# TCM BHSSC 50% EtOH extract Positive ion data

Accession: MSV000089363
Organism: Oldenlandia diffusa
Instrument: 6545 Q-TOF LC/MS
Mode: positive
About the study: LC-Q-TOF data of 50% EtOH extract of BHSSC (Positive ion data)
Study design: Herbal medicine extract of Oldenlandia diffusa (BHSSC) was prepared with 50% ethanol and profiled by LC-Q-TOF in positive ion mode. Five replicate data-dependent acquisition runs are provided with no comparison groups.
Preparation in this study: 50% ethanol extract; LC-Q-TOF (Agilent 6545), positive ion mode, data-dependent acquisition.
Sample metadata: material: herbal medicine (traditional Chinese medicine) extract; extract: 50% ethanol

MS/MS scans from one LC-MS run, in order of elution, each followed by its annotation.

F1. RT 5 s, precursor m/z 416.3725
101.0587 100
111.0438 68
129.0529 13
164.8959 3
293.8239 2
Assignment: Likely formula C24H46O4 ([M+NH4]+, ion C24H50NO4+). Estimated probability 0.97.
Fragment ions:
101.0587 C5H9O2+
111.0438 C6H7O2+

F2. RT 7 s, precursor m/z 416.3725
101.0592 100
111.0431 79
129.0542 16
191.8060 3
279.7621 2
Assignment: Likely formula C24H46O4 ([M+NH4]+, ion C24H50NO4+). Estimated probability 0.97.
Fragment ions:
101.0592 C5H9O2+
111.0431 C6H7O2+
129.0542 C6H9O3+

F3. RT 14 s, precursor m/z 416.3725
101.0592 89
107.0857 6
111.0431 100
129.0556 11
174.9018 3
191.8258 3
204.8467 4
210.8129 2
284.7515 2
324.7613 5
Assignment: Likely formula C24H46O4 ([M+NH4]+, ion C24H50NO4+). Estimated probability 0.96.
Fragment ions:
101.0592 C5H9O2+
107.0857 C8H11+
111.0431 C6H7O2+

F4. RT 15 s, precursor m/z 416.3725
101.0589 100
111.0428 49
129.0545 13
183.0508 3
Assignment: Likely formula C24H46O4 ([M+NH4]+, ion C24H50NO4+). Estimated probability 0.97.
Fragment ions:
101.0589 C5H9O2+
111.0428 C6H7O2+
129.0545 C6H9O3+

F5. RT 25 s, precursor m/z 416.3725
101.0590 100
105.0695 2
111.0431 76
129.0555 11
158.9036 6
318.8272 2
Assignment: Likely formula C24H46O4 ([M+NH4]+, ion C24H50NO4+). Estimated probability 0.97.
Fragment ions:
101.0590 C5H9O2+
111.0431 C6H7O2+

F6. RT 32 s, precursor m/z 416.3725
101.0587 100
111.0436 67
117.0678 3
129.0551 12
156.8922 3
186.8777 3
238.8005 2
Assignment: Likely formula C24H46O4 ([M+NH4]+, ion C24H50NO4+). Estimated probability 0.97.
Fragment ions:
101.0587 C5H9O2+
111.0436 C6H7O2+

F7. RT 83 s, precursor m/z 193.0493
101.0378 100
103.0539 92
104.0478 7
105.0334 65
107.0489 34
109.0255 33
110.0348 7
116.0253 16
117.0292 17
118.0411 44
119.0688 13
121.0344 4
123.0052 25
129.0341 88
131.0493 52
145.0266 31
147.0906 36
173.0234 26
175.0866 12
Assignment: Ion formula C10H9O4+; adduct and structure open. Estimated probability 0.97.
Fragment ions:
101.0378 C8H5+
103.0539 C8H7+
105.0334 C7H5O+
107.0489 C7H7O+
118.0411 C8H6O+•
131.0493 C9H7O+

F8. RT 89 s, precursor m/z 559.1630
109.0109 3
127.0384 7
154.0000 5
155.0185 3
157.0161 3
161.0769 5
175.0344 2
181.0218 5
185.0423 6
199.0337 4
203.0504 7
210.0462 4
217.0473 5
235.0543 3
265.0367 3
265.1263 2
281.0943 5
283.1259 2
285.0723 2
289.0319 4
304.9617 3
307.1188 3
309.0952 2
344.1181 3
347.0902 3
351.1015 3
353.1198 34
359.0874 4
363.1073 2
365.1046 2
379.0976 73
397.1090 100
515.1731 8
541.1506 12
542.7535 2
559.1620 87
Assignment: Likely formula C22H32O15 ([M+Na]+, ion C22H32NaO15+). Estimated probability 0.94.
Fragment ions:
127.0384 C6H7O3+
281.0943 C21H13O+
353.1198 C15H22NaO8+
379.0976 C16H20NaO9+
397.1090 C16H22NaO10+
541.1506 C22H30NaO14+
559.1620 C22H32NaO15+ (precursor)

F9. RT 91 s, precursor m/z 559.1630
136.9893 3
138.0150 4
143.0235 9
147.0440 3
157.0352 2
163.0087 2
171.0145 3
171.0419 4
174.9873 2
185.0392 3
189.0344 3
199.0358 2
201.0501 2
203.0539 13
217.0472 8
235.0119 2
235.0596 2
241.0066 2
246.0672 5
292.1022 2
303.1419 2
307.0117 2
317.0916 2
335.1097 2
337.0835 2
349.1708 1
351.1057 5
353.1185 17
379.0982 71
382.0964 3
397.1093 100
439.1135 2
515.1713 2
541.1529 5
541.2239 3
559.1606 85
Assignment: Likely formula C22H32O15 ([M+Na]+, ion C22H32NaO15+). Estimated probability 0.95.
Fragment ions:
203.0539 C8H11O6+
351.1057 C17H19O8+
353.1185 C15H22NaO8+
379.0982 C16H20NaO9+
397.1093 C16H22NaO10+
559.1606 C22H32NaO15+ (precursor)

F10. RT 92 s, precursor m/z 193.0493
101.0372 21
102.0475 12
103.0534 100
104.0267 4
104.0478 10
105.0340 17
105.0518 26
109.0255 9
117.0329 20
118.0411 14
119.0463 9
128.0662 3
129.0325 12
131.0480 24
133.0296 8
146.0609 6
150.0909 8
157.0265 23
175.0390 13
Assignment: Ion formula C10H9O4+; adduct and structure open. Estimated probability 0.97.
Fragment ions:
101.0372 C8H5+
103.0534 C8H7+
117.0329 C8H5O+
118.0411 C8H6O+•
129.0325 C9H5O+
131.0480 C9H7O+
175.0390 C10H7O3+

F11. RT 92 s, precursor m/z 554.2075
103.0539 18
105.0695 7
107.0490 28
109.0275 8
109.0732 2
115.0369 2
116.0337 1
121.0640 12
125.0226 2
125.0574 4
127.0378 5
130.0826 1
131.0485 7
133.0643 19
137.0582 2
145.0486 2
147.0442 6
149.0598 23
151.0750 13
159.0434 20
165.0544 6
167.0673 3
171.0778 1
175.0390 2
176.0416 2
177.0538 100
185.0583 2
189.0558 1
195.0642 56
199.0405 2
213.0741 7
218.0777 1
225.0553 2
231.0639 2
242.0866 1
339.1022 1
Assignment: Likely formula C22H32O15 ([M+NH4]+, ion C22H36NO15+). Estimated probability 0.98.
Fragment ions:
103.0539 C8H7+
105.0695 C8H9+
107.0490 C7H7O+
109.0275 C6H5O2+
121.0640 C8H9O+
127.0378 C6H7O3+
131.0485 C9H7O+
133.0643 C9H9O+
147.0442 C9H7O2+
149.0598 C9H9O2+
151.0750 C9H11O2+
159.0434 C10H7O2+
165.0544 C9H9O3+
177.0538 C10H9O3+
195.0642 C10H11O4+
213.0741 C10H13O5+

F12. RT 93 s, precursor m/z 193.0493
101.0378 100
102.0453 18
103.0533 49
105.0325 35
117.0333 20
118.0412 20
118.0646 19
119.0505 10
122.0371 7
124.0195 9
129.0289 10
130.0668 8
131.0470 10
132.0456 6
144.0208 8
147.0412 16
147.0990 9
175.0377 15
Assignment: Likely formula C10H8O4 ([M+H]+, ion C10H9O4+). Estimated probability 0.92.
Ranked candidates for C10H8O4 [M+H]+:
4-[(E)-2-carboxyethenyl]benzoic acid, O=C(O)C=Cc1ccc(C(=O)O)cc1, p=0.05
cubane-1,4-dicarboxylic acid, O=C(O)C12C3C4C1C1C2C3C41C(=O)O, p=0.04
not listed, p=0.91
Fragment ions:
101.0378 C8H5+
102.0453 C8H6+•
103.0533 C8H7+
105.0325 C7H5O+
117.0333 C8H5O+
118.0412 C8H6O+•
175.0377 C10H7O3+

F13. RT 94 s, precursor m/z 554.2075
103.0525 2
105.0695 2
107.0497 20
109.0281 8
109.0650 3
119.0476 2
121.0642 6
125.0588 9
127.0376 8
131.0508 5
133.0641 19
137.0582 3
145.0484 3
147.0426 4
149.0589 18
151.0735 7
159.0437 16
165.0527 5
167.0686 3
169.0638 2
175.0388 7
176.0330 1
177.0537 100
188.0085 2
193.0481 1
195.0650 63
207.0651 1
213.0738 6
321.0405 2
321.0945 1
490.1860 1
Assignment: Likely formula C22H32O15 ([M+NH4]+, ion C22H36NO15+). Estimated probability 0.98.
Fragment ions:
109.0281 C6H5O2+
121.0642 C8H9O+
125.0588 C7H9O2+
127.0376 C6H7O3+
133.0641 C9H9O+
147.0426 C9H7O2+
149.0589 C9H9O2+
159.0437 C10H7O2+
175.0388 C10H7O3+
177.0537 C10H9O3+
195.0650 C10H11O4+
213.0738 C10H13O5+

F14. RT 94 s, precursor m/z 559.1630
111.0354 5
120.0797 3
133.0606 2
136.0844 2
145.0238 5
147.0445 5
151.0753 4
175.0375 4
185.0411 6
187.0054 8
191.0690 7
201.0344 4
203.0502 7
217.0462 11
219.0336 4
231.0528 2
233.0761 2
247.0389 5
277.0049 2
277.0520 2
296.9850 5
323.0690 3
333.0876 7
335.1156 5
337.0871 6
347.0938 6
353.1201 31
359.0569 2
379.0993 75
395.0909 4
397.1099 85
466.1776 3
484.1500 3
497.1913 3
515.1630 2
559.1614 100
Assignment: Likely formula C22H32O15 ([M+Na]+, ion C22H32NaO15+). Estimated probability 0.93.
Fragment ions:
151.0753 C9H11O2+
175.0375 C10H7O3+
185.0411 C6H10NaO5+
191.0690 C11H11O3+
217.0462 C10H10NaO4+
219.0336 C4H11O10+
335.1156 C10H23O12+
337.0871 C14H18NaO8+
347.0938 C12H20NaO10+
379.0993 C16H20NaO9+
559.1614 C22H32NaO15+ (precursor)

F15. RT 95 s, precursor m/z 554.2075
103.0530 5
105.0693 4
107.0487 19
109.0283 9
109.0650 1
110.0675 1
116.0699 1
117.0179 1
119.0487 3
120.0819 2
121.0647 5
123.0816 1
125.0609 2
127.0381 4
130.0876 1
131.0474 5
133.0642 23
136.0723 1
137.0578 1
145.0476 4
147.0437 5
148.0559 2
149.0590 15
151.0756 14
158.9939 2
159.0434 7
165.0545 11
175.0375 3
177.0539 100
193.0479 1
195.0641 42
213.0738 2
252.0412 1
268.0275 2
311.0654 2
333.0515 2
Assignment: Likely formula C22H32O15 ([M+NH4]+, ion C22H36NO15+). Estimated probability 0.98.
Fragment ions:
103.0530 C8H7+
105.0693 C8H9+
107.0487 C7H7O+
109.0283 C6H5O2+
121.0647 C8H9O+
133.0642 C9H9O+
147.0437 C9H7O2+
149.0590 C9H9O2+
159.0434 C10H7O2+
165.0545 C9H9O3+
177.0539 C10H9O3+
195.0641 C10H11O4+

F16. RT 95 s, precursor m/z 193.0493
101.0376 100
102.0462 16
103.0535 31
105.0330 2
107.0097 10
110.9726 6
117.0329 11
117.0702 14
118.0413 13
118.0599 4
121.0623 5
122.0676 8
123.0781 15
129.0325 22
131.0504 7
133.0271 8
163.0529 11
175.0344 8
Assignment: Ion formula C10H9O4+; adduct and structure open. Estimated probability 0.97.
Fragment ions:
101.0376 C8H5+
102.0462 C8H6+•
103.0535 C8H7+
117.0329 C8H5O+
118.0413 C8H6O+•
129.0325 C9H5O+
133.0271 C8H5O2+

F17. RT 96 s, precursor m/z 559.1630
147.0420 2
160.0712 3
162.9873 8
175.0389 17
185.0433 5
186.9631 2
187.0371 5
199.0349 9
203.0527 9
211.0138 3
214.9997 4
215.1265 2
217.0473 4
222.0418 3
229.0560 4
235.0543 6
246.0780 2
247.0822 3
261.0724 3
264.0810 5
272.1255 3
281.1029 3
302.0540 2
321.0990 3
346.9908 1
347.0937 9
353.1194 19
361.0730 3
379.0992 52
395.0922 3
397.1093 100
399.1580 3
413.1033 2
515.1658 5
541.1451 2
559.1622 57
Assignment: Likely formula C22H32O15 ([M+Na]+, ion C22H32NaO15+). Estimated probability 0.94.
Fragment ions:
162.9873 C4H3O7+
175.0389 C10H7O3+
185.0433 C8H9O5+
187.0371 C11H7O3+
199.0349 C10H8NaO3+
347.0937 C12H20NaO10+
353.1194 C15H22NaO8+
379.0992 C16H20NaO9+
397.1093 C16H22NaO10+
559.1622 C22H32NaO15+ (precursor)

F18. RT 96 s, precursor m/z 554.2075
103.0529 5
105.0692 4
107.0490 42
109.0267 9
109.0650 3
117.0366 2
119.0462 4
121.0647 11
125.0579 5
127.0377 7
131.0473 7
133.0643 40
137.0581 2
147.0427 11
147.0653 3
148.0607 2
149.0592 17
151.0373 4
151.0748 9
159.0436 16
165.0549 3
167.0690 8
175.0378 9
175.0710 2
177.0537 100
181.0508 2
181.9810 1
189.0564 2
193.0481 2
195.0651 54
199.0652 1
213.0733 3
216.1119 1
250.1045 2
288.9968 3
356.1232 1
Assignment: Likely formula C22H32O15 ([M+NH4]+, ion C22H36NO15+). Estimated probability 0.98.
Fragment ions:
103.0529 C8H7+
107.0490 C7H7O+
121.0647 C8H9O+
127.0377 C6H7O3+
133.0643 C9H9O+
147.0427 C9H7O2+
149.0592 C9H9O2+
151.0373 C8H7O3+
151.0748 C9H11O2+
159.0436 C10H7O2+
167.0690 C9H11O3+
175.0378 C10H7O3+
177.0537 C10H9O3+
195.0651 C10H11O4+
